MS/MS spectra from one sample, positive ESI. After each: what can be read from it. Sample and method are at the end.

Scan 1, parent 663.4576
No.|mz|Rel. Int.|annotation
1|123.000|4|
2|132.951|7|
3|137.020|3|
4|175.001|4|
5|186.962|3|
6|237.088|4|
7|305.120|3|
8|307.094|4|
9|337.095|4|
10|383.130|8|
11|439.199|41|
12|440.201|14|
13|441.200|4|
14|495.264|100|C30H40O4P+
15|496.267|37|
16|497.273|7|
17|519.256|5|
18|551.328|87|C34H48O4P+
19|552.332|40|
20|553.335|5|
21|607.392|42|C38H56O4P+ (loss of C4H8)
22|608.398|19|
23|661.439|6|
Result: Tris(2,4-di-tert-butylphenyl)phosphate, C42H63O4P, [M+H]+, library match (level 2). SMILES CC(C)(C)c1cc(C(C)(C)C)ccc1OP(=O)(Oc1ccc(C(C)(C)C)cc1C(C)(C)C)Oc1ccc(C(C)(C)C)cc1C(C)(C)C. tR 8.5 min.

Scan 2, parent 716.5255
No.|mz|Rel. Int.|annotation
1|95.040|6|
2|109.055|3|
3|111.076|3|
4|121.061|3|
5|132.949|3|
6|135.083|3|
7|137.089|4|
8|163.113|3|
9|186.964|3|
10|191.142|3|
11|228.959|9|
12|237.199|3|
13|238.201|3|
14|244.931|6|
15|247.227|4|C14H31O3+
16|265.236|3|
17|268.981|3|
18|308.284|4|
19|311.239|6|C22H31O+
20|315.948|3|
21|339.274|3|
22|519.262|3|
23|575.503|100|C37H67O4+
24|576.505|28|
25|577.511|15|
Result: phosphatidylethanolamine; PE 34:2; C39H74NO8P; [M+H]+. Sum composition; the individual chains are not resolved. tR 5.9 min.

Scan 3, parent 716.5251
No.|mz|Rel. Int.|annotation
1|83.039|4|
2|95.041|5|
3|97.054|2|
4|109.056|4|
5|111.077|3|
6|120.924|6|
7|121.062|5|
8|135.082|3|
9|140.031|3|
10|149.098|3|
11|163.975|8|C3H3NO5P+
12|184.861|5|
13|198.836|3|
14|237.200|5|
15|242.824|8|
16|244.823|2|
17|265.235|6|
18|280.244|5|
19|300.789|4|
20|302.791|3|
21|311.239|6|C22H31O+
22|325.265|3|
23|346.777|3|
24|360.749|3|
25|446.706|3|
26|549.482|3|
27|550.493|5|C31H69NO4P+
28|572.474|6|
29|575.502|100|C37H67O4+
30|576.506|48|
31|577.519|25|C37H69O4+
32|578.525|8|
33|670.452|4|
34|671.457|4|
35|713.494|5|
36|714.490|3|
Result: [M+H]+ of PE 34:2, C39H74NO8P (rule-based lipid annotation). tR 9.3 min.

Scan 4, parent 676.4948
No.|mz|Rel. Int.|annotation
1|83.037|4|
2|118.930|4|
3|123.076|4|
4|139.081|4|
5|184.862|7|
6|205.172|4|
7|209.915|4|
8|225.202|5|
9|226.228|4|
10|237.197|5|
11|238.231|20|
12|239.233|4|
13|240.223|4|
14|244.206|14|C17H26N+
15|256.240|17|
16|257.251|4|
17|266.233|5|
18|269.848|4|
19|284.275|4|
20|346.775|8|
21|365.124|13|
22|464.439|12|
23|482.452|94|
24|483.454|30|
25|484.455|4|
26|500.466|20|C30H62NO4+
27|501.464|11|C34H61O2+
28|502.460|6|C33H60NO2+
29|535.470|100|C34H63O4+
30|536.473|48|
31|537.477|10|
32|551.326|6|
33|607.385|6|
34|674.473|4|
Result: Fragments are those of a phosphatidylethanolamine. Mass fits PE 31:1, C36H70NO8P, as [M+H]+. Only the total of carbons and double bonds is known. tR 6.3 min.

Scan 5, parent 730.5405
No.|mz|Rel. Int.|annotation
1|97.018|3|
2|109.060|3|
3|111.074|5|
4|123.078|3|
5|125.056|3|
6|135.081|4|
7|149.097|4|C10H13O+
8|163.976|5|
9|179.149|5|
10|184.858|11|
11|197.163|5|
12|237.199|5|
13|242.191|7|C17H24N+
14|265.233|6|
15|292.282|22|
16|310.293|29|
17|311.239|3|
18|311.298|9|
19|404.736|3|
20|516.468|7|
21|517.479|7|
22|534.486|100|C34H64NO3+
23|535.488|53|
24|536.490|8|
25|552.497|26|C34H66NO4+
26|553.505|17|
27|575.504|84|C37H67O4+
28|576.508|43|C33H71NO4P+
29|577.506|10|
30|589.520|19|C38H69O4+
31|590.522|7|
32|591.523|4|
33|685.426|3|
34|686.446|15|
35|687.447|5|
36|727.513|5|
Result: Ion C40H77NO8P+, likely [M+H]+ of C40H76NO8P; structure open. Likely class: Glycerophospholipids. tR 6.5 min.

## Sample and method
Sample origin: Xenorhabdus hominickii
Acquired on: impact HD
Preparation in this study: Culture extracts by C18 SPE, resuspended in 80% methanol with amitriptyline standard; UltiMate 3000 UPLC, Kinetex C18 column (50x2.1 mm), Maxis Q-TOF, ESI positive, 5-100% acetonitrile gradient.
Setting: growth temperature 28 C
Extract: methanol
Strain: DSM 17903
Medium: DSMZ medium 535
Study: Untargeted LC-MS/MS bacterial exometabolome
